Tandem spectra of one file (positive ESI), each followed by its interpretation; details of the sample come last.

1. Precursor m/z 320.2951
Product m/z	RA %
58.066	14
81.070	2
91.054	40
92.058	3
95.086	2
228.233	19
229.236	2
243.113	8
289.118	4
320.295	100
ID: Ion C21H38NO+, likely [M]+ of C21H38NO; structure open. RT 222 s.
Annotated peaks: m/z 58.066 C3H8N+; m/z 81.070 C6H9+; m/z 91.054 C7H7+; m/z 95.086 C7H11+; m/z 228.233 C14H30NO+; m/z 320.295 precursor
Structure candidates for C21H38NO [M]+, most likely first: benzyl-(12-hydroxydodecyl)-dimethylazanium, C[N+](C)(CCCCCCCCCCCCO)Cc1ccccc1 (45%); other (55%)

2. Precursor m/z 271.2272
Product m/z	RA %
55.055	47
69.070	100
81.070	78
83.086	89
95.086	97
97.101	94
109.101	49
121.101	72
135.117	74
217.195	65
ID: Level 3: related to FA 16:1, with +O (+15.9949 Da). 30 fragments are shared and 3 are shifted. That gives C16H30O3 ([M+H]+). Probably an extra oxygen (hydroxylated or oxidized form); the site is not known. Treat the relationship as a lead only. RT 229 s.
Annotated peaks: m/z 55.055 C4H7+; m/z 69.070 C5H9+; m/z 81.070 C6H9+; m/z 83.086 C6H11+; m/z 95.086 C7H11+; m/z 97.101 C7H13+; m/z 109.101 C8H13+; m/z 135.117 C10H15+

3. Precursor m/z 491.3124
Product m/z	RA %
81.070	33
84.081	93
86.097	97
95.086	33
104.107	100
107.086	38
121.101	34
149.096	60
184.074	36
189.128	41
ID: Formula only (level 4): ion C27H43N2O6+; adduct uncertain. RT 232 s.
Annotated peaks: m/z 81.070 C6H9+; m/z 84.081 C5H10N+; m/z 86.097 C5H12N+; m/z 95.086 C7H11+; m/z 104.107 C5H14NO+; m/z 107.086 C8H11+; m/z 149.096 C10H13O+; m/z 184.074 C9H12O4+•; m/z 189.128 C13H17O+

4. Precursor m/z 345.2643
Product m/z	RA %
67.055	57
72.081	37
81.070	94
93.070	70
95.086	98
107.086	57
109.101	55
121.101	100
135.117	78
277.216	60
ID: Ion C19H37O5+, likely [M+H]+ of C19H36O5; structure open. Likely class: Fatty Acyls. RT 245 s.
Annotated peaks: m/z 67.055 C5H7+; m/z 81.070 C6H9+; m/z 93.070 C7H9+; m/z 95.086 C7H11+; m/z 107.086 C8H11+; m/z 109.101 C8H13+; m/z 135.117 C10H15+; m/z 277.216 C18H29O2+

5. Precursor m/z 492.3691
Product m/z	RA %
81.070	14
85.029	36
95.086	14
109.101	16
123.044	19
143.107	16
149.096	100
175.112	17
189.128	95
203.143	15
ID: Ion formula probably C29H50NO5+. RT 253 s.
Annotated peaks: m/z 81.070 C6H9+; m/z 85.029 C4H5O2+; m/z 95.086 C7H11+; m/z 109.101 C8H13+; m/z 123.044 C7H7O2+; m/z 143.107 C8H15O2+; m/z 149.096 C10H13O+; m/z 175.112 C12H15O+; m/z 189.128 C13H17O+; m/z 203.143 C14H19O+

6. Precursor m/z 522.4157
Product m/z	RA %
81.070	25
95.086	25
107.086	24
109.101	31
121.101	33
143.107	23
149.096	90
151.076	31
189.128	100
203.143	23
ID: Ion formula probably C31H56NO5+. RT 256 s.
Annotated peaks: m/z 81.070 C6H9+; m/z 95.086 C7H11+; m/z 107.086 C8H11+; m/z 109.101 C8H13+; m/z 143.107 C8H15O2+; m/z 149.096 C10H13O+; m/z 151.076 C9H11O2+; m/z 189.128 C13H17O+; m/z 203.143 C14H19O+

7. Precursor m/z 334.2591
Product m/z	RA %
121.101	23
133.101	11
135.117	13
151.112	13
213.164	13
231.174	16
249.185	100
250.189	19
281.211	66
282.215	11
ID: Ion C17H36NO5+, likely [M+NH4]+ of C17H32O5; structure open. Likely class: Fatty Acyls. RT 261 s.
Annotated peaks: m/z 133.101 C10H13+; m/z 135.117 C10H15+; m/z 151.112 C10H15O+; m/z 231.174 C16H23O+; m/z 249.185 C16H25O2+; m/z 281.211 C17H29O3+

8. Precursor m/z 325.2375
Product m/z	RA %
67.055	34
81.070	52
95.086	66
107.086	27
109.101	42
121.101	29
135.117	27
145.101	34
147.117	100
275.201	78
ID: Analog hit: FA 18:2;O3 | [M+H-H2O]+ | delta +14.0157 | +CH2. (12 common, 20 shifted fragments) That gives C19H33O4+. The scaffold is a hypothesis. RT 276 s.
Annotated peaks: m/z 67.055 C5H7+; m/z 81.070 C6H9+; m/z 95.086 C7H11+; m/z 107.086 C8H11+; m/z 109.101 C8H13+; m/z 135.117 C10H15+; m/z 145.101 C11H13+; m/z 147.117 C11H15+; m/z 275.201 C18H27O2+

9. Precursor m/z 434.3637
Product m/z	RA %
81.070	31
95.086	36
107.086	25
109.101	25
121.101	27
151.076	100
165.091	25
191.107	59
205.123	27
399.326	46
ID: Ion formula C27H48NO3+; adduct and structure open. Likely class: Steroids and steroid derivatives. RT 285 s.
Annotated peaks: m/z 81.070 C6H9+; m/z 95.086 C7H11+; m/z 107.086 C8H11+; m/z 109.101 C8H13+; m/z 151.076 C9H11O2+; m/z 165.091 C10H13O2+; m/z 191.107 C12H15O2+; m/z 205.123 C13H17O2+; m/z 399.326 C27H43O2+

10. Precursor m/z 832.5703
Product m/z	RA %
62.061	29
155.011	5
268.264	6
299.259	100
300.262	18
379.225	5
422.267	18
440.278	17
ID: No annotation. RT 287 s.

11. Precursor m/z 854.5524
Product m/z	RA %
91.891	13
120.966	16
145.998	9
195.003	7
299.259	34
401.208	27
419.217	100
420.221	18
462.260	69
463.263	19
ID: Unassigned. RT 287 s.

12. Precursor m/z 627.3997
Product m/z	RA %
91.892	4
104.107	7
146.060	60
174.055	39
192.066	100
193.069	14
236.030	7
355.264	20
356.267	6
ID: No confident match or formula. RT 294 s.

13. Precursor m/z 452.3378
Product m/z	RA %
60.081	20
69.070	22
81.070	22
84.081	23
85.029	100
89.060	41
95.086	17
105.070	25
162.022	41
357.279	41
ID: Fragments are those of a acylcarnitine. Mass fits CAR 19:3;O, C26H45NO5, as [M+H]+. RT 332 s.
Annotated peaks: m/z 60.081 C3H10N+; m/z 69.070 C5H9+; m/z 81.070 C6H9+; m/z 84.081 C5H10N+; m/z 85.029 C4H5O2+; m/z 95.086 C7H11+; m/z 105.070 C8H9+; m/z 357.279 C24H37O2+

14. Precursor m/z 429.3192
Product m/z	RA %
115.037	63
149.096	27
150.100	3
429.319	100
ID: Ion C22H46NaO6+, likely [M+Na]+ of C22H46O6; structure open. RT 337 s.
Annotated peaks: m/z 115.037 C3H8NaO3+; m/z 149.096 C10H13O+; m/z 429.319 precursor

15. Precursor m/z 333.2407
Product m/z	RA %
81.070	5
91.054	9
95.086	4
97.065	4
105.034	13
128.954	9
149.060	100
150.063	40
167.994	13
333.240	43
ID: Unassigned. RT 364 s.

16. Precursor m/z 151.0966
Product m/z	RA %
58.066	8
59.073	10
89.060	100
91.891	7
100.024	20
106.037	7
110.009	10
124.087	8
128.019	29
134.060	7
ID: Ion formula C6H15O4+; adduct and structure open. Likely class: Organooxygen compounds. Possibly formed in the source. RT 372 s.
Annotated peaks: m/z 89.060 C4H9O2+

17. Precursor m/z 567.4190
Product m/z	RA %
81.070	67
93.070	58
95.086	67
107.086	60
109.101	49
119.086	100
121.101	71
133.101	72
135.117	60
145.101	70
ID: Ion formula C40H55O2+; adduct and structure open. Likely class: Prenol lipids. RT 404 s.
Annotated peaks: m/z 81.070 C6H9+; m/z 93.070 C7H9+; m/z 95.086 C7H11+; m/z 107.086 C8H11+; m/z 109.101 C8H13+; m/z 119.086 C9H11+; m/z 133.101 C10H13+; m/z 135.117 C10H15+; m/z 145.101 C11H13+

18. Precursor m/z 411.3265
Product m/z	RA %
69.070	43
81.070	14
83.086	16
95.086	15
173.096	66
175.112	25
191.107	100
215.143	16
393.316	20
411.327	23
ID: Ion C28H43O2+, likely [M+H]+ of C28H42O2; structure open. Likely class: Steroids and steroid derivatives. RT 410 s.
Annotated peaks: m/z 69.070 C5H9+; m/z 81.070 C6H9+; m/z 83.086 C6H11+; m/z 95.086 C7H11+; m/z 173.096 C12H13O+; m/z 175.112 C12H15O+; m/z 191.107 C12H15O2+; m/z 215.143 C15H19O+; m/z 393.316 C28H41O+; m/z 411.327 precursor
Structure candidates, most likely first: CC(C)C(C)C=CC(C)C1CCC2C3=C(CCC21C)C1(C)CCC(O)CC1=CC3=O as [M+H]+ (44%); Ergosterol peroxide, CC(C)C(C)C=CC(C)C1CCC2C1(C)CCC1C23C=CC2(CC(O)CCC12C)OO3 as [M+H-H2O]+ (4%); other (52%)

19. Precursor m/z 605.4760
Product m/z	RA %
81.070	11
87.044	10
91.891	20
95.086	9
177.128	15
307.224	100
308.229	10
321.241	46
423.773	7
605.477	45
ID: Ion formula probably C35H66NaO6+. RT 432 s.
Annotated peaks: m/z 81.070 C6H9+; m/z 87.044 C4H7O2+; m/z 95.086 C7H11+; m/z 177.128 C12H17O+; m/z 307.224 C17H32NaO3+; m/z 321.241 C18H34NaO3+; m/z 605.477 precursor

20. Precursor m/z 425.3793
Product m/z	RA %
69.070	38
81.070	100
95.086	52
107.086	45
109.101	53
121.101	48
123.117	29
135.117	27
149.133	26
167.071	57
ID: Ion formula C30H49O+; adduct and structure open. RT 444 s.
Annotated peaks: m/z 69.070 C5H9+; m/z 81.070 C6H9+; m/z 95.086 C7H11+; m/z 107.086 C8H11+; m/z 109.101 C8H13+; m/z 123.117 C9H15+; m/z 135.117 C10H15+; m/z 149.133 C11H17+

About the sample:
Organism or sample type: Mus musculus
Acquired on: Q Exactive
Study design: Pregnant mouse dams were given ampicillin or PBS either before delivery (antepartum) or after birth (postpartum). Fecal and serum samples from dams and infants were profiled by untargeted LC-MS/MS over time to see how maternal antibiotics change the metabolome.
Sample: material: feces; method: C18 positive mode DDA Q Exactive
Data set: Maternal Infant Mouse Antibiotics
